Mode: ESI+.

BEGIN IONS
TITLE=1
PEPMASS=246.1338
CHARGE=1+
56.0492 16 C3H6N+
70.0647 16 C4H8N+
74.0596 22 C3H8NO+
83.0486 33 C5H7O+
84.0439 51 C4H6NO+
85.0279 17 C4H5O2+
86.0596 17 C4H8NO+
96.0438 18 C5H6NO+
98.0595 29 C5H8NO+
110.0596 23 C6H8NO+
111.0435 20 C6H7O2+
112.0751 22 C6H10NO+
122.0959 80 C8H12N+
124.0751 19 C7H10NO+
125.0591 16 C7H9O2+
126.0544 67 C6H8NO2+
128.0701 21 C6H10NO2+
130.0857 18 C6H12NO2+
136.0388 15
138.0543 49
139.0748 16 C8H11O2+
140.0700 15 C7H10NO2+
142.0857 16 C7H12NO2+
144.0650 21 C6H10NO3+
154.0492 21
154.0855 16 C8H12NO2+ loss of C3H8O3
168.0649 21 C8H10NO3+ loss of C3H10O2
168.1012 27 C9H14NO2+ loss of C2H6O3
169.0853 22 C9H13O3+ loss of C2H7NO2
182.1167 62 C10H16NO2+ loss of CH2O2 + H2O
186.0754 19 C8H12NO4+ loss of C3H8O
186.1117 16 C9H16NO3+ loss of C2H4O2
186.1481 30
228.0857 23
228.1221 89 C11H18NO4+ loss of H2O
246.1329 100 C11H20NO5+ precursor
END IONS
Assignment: Ion C11H20NO5+, likely [M+H]+ of C11H19NO5; structure open. (p = 0.85). It comes off at 1.2 min.

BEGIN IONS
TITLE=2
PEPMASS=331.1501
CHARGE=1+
70.0649 5 C4H8N+
72.0806 6 C4H10N+
82.0648 4 C5H8N+
84.0441 6 C4H6NO+
84.0805 5 C5H10N+
86.0961 6 C5H12N+
98.0597 4 C5H8NO+
110.0600 7 C6H8NO+
111.0551 6 C5H7N2O+
116.0704 4 C5H10NO2+
126.0549 5 C6H8NO2+
127.0322 5
128.0704 8 C6H10NO2+
129.1021 15 C6H13N2O+
130.0499 6 C5H8NO3+
134.0600 9 C8H8NO+
135.0439 10 C8H7O2+
144.0653 7 C6H10NO3+
147.0763 9 C5H11N2O3+
152.0705 6 C8H10NO2+
180.0654 5 C9H10NO3+
194.0811 5 C10H12NO3+
195.0650 7 C10H11O4+
213.1234 10 C10H17N2O3+
235.1082 4 C12H15N2O3+ loss of C2H8O4
256.1049 5 C11H16N2O5+•
257.1143 5
271.1292 6 C12H19N2O5+ loss of C2H4O2
272.1366 10 C12H20N2O5+•
285.1096 5
295.1290 4 C14H19N2O5+ loss of 2 H2O
308.9000 7
313.0846 5
313.1396 17 C14H21N2O6+ loss of H2O
316.1265 10 C13H20N2O7+•
331.1502 100 C14H23N2O7+ precursor
END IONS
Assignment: Ion formula C14H23N2O7+; adduct and structure open. (p = 0.96). It comes off at 1.2 min.

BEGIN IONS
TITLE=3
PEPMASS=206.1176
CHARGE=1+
69.0696 3 C5H9+
71.0489 6 C4H7O+
74.0597 20 C3H8NO+
84.0441 2 C4H6NO+
84.0805 2 C5H10N+
86.0598 2 C4H8NO+
86.0962 15 C5H12N+
88.0754 5 C4H10NO+
96.0442 2 C5H6NO+
97.0281 2 C5H5O2+
97.0646 5 C6H9O+
98.0597 2 C5H8NO+
99.0438 15 C5H7O2+
100.0754 2 C5H10NO+
108.0159 3
112.0755 4 C6H10NO+ loss of C6H6O
114.0547 4 C5H8NO2+ loss of C7H8
114.9942 2
115.9976 3
118.0860 15 C5H12NO2+ loss of C7H4
132.1017 3
133.0884 4
142.9893 2
143.9926 7
146.0598 2 C9H8NO+ loss of C3H8O
146.0963 4 C10H12N+ loss of C2H4O2
147.1041 3 C10H13N+•
152.0565 12
156.0654 3
160.0756 2 C10H10NO+ loss of C2H6O
160.1120 6 C11H14N+ loss of CH2O2
164.0704 2 C9H10NO2+ loss of C3H6
174.1123 5
178.0862 2 C10H12NO2+ loss of C2H4
188.1069 5 C12H14NO+ loss of H2O
206.1175 100 C12H16NO2+ precursor
END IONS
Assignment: Ion formula C12H16NO2+; adduct and structure open. (p = 0.99). It comes off at 1.2 min.

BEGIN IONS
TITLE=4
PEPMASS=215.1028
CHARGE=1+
60.0442 10 C2H6NO+
68.0493 5 C4H6N+
69.0333 6 C4H5O+
70.0649 9 C4H8N+
72.0805 21 C4H10N+
84.0441 20 C4H6NO+
86.0598 9 C4H8NO+
96.0441 16 C5H6NO+
97.0282 29 C5H5O2+
114.0548 100 C5H8NO2+
116.0704 28 C5H10NO2+ loss of C4H5NO2
126.0548 27 C6H8NO2+ loss of C3H7NO2
138.0549 5 C7H8NO2+ loss of C2H7NO2
155.0814 5 C7H11N2O2+ loss of C2H4O2
156.0655 58 C7H10NO3+ loss of C2H5NO
215.1046 7 C9H15N2O4+ precursor
END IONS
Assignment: Ion formula C9H15N2O4+; adduct and structure open. (p = 0.99). It comes off at 1.3 min.

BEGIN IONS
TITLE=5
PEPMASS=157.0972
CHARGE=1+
70.0649 53 C4H8N+ loss of C3H5NO2
97.0758 4 C5H9N2+ loss of C2H4O2
115.0865 100 C5H11N2O+ loss of C2H2O
157.0972 6 C7H13N2O2+ precursor
END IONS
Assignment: Ion C7H13N2O2+, likely [M+H]+ of C7H12N2O2; structure open. (p = 0.83). It comes off at 1.3 min.
Possible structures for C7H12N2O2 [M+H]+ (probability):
  33% CC(=O)NC1CCCNC1=O
  67% not listed

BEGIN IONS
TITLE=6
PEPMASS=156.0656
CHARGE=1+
53.0385 9 C4H5+
56.0494 8 C3H6N+
60.0442 5 C2H6NO+ loss of C5H4O2
68.0493 15 C4H6N+ loss of C3H4O3
69.0333 13 C4H5O+ loss of C3H5NO2
70.0649 8 C4H8N+ loss of C3H2O3
71.0489 9 C4H7O+ loss of C3H3NO2
72.0442 7 C3H6NO+ loss of C4H4O2
84.0442 10 C4H6NO+ loss of C3H4O2
86.0598 11 C4H8NO+ loss of C3H2O2
96.0442 22 C5H6NO+ loss of C2H4O2
97.0282 33 C5H5O2+ loss of C2H5NO
110.0599 5 C6H8NO+ loss of CH2O2
114.0548 100 C5H8NO2+ loss of C2H2O
156.0655 11 C7H10NO3+ precursor
END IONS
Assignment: Ion formula C7H10NO3+; adduct and structure open. (p = 0.99). It comes off at 1.3 min.

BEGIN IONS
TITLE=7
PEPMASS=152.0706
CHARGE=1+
55.0541 4 C4H7+ loss of C4H3NO2
79.0540 27 C6H7+ loss of C2H3NO2
82.0649 7 C5H8N+ loss of C3H2O2
83.0489 9 C5H7O+ loss of C3H3NO
106.0649 49 C7H8N+ loss of CH2O2
110.0599 32 C6H8NO+ loss of C2H2O
124.0756 83 C7H10NO+ loss of CO
124.1119 4
134.0599 8
134.0963 10
152.0705 100 C8H10NO2+ precursor
END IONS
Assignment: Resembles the [M+H]+ spectrum of 4-hydroxyphenylacetic acid (O=C(O)Cc1ccc(O)cc1, m/z 153.0546); the precursor differs by +HN -O. Formula C8H9NO2, [M+H]+. The scaffold is a hypothesis. It comes off at 1.3 min.

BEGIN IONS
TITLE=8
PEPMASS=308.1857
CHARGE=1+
60.0806 3 C3H10N+
70.0648 1 C4H8N+
83.0488 3 C5H7O+
84.0442 1 C4H6NO+
84.0806 1 C5H10N+
85.0282 4 C4H5O2+
97.0281 2 C5H5O2+
98.0598 1 C5H8NO+
99.0437 4 C5H7O2+
110.0599 2 C6H8NO+
111.0439 2 C6H7O2+
123.1040 4
124.0755 1 C7H10NO+
126.0548 2 C6H8NO2+
127.0388 2 C6H7O3+
137.0594 2 C8H9O2+
138.0548 2 C7H8NO2+
148.0965 2 C6H14NO3+
180.0654 1 C9H10NO3+
204.1017 2 C12H14NO2+
230.0810 2
230.1024 1
244.0968 2
246.1118 2 C14H16NO3+ loss of C3H10O
248.0913 1
248.1282 1 C14H18NO3+ loss of C3H8O
262.1070 2
262.1437 2 C15H20NO3+ loss of C2H6O
263.1022 2
276.1445 2
290.1018 3
290.1215 2
290.1385 3
290.1750 2 C17H24NO3+ loss of H2O
291.0975 2
308.1856 100 C17H26NO4+ precursor
END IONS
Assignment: Ion formula C17H26NO4+; adduct and structure open. (p = 0.99). It comes off at 1.3 min.

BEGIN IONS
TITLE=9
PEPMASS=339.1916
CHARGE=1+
72.0442 5 C3H6NO+
74.0597 2 C3H8NO+
95.0489 1 C6H7O+
98.0598 2 C5H8NO+
105.0697 27 C8H9+
112.0755 1 C6H10NO+
118.0497 7 C4H8NO3+
118.0860 3 C5H12NO2+
143.0851 2 C11H11+
145.1010 11 C11H13+
157.1010 2 C12H13+
159.1167 10 C12H15+
160.0967 4 C7H14NO3+
161.1000 3
187.1116 18 C13H15O+
204.1381 36 C13H18NO+
275.1030 2
293.1133 3
307.1578 2
321.1083 6
321.1448 3
321.1806 3 C17H25N2O4+ loss of H2O
322.0922 2
339.1917 100 C17H27N2O5+ precursor
END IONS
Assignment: C17H27N2O5+ fits the precursor and fragments; [M+H]+ of C17H26N2O5. Structure not assigned. It comes off at 1.4 min.

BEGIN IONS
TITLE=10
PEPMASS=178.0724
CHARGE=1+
60.0442 2
91.0540 6
92.0241 2 C4H2N3+ loss of C3H6N2O
106.0397 3 C5H4N3+ loss of C2H4N2O
110.0710 2 C5H8N3+ loss of C2N2O
132.0806 3
133.0507 29 C6H5N4+ loss of CH3NO
135.0664 8 C6H7N4+ loss of HNCO
136.0756 4
150.0547 1
150.0913 2
151.0613 28 C6H7N4O+ loss of HCN
160.0756 4
160.1120 3
178.0722 100 C7H8N5O+ precursor
END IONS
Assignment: Ion C7H8N5O+, likely [M+H]+ of C7H7N5O; structure open. (p = 0.93). It comes off at 1.4 min.

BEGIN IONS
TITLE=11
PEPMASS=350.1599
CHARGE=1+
60.0442 1 C2H6NO+
70.0648 1 C4H8N+
71.0489 1 C4H7O+
74.0598 1 C3H8NO+
83.0489 2 C5H7O+
84.0441 3 C4H6NO+
84.0804 2 C5H10N+
85.0281 2 C4H5O2+
86.0597 2 C4H8NO+
86.0962 1 C5H12N+
88.0754 1 C4H10NO+
98.0597 2 C5H8NO+
99.0439 1 C5H7O2+
110.0598 1 C6H8NO+
111.0438 2 C6H7O2+
112.0754 3 C6H10NO+
126.0547 6 C6H8NO2+
128.0703 2 C6H10NO2+
138.0548 8 C7H8NO2+
144.0653 2 C6H10NO3+
153.0656 2
164.0710 1 C9H10NO2+
168.0652 3 C8H10NO3+
170.0808 2 C8H12NO3+
174.1123 3 C8H16NO3+
175.0867 1
176.0915 11 C7H14NO4+
186.0759 3 C8H12NO4+
204.0863 4 C8H14NO5+
246.0968 1 C10H16NO6+
318.1179 1
332.1271 3
332.1531 3
333.1079 2
333.1440 1
350.1602 100 C18H24NO6+ precursor
END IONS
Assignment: Tentative composition C18H24NO6+. (p = 0.57). It comes off at 1.5 min.

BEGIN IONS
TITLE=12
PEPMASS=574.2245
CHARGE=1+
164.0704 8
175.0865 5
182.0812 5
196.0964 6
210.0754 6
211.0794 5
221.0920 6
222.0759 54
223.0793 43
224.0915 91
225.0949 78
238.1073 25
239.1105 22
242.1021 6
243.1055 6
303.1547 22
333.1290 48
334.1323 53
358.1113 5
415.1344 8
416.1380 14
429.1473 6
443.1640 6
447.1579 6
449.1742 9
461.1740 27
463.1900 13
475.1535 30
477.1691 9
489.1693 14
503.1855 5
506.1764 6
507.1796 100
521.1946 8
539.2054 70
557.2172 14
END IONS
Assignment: No annotation. It comes off at 1.5 min.

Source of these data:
Acquired on: Orbitrap Fusion Lumos
Method: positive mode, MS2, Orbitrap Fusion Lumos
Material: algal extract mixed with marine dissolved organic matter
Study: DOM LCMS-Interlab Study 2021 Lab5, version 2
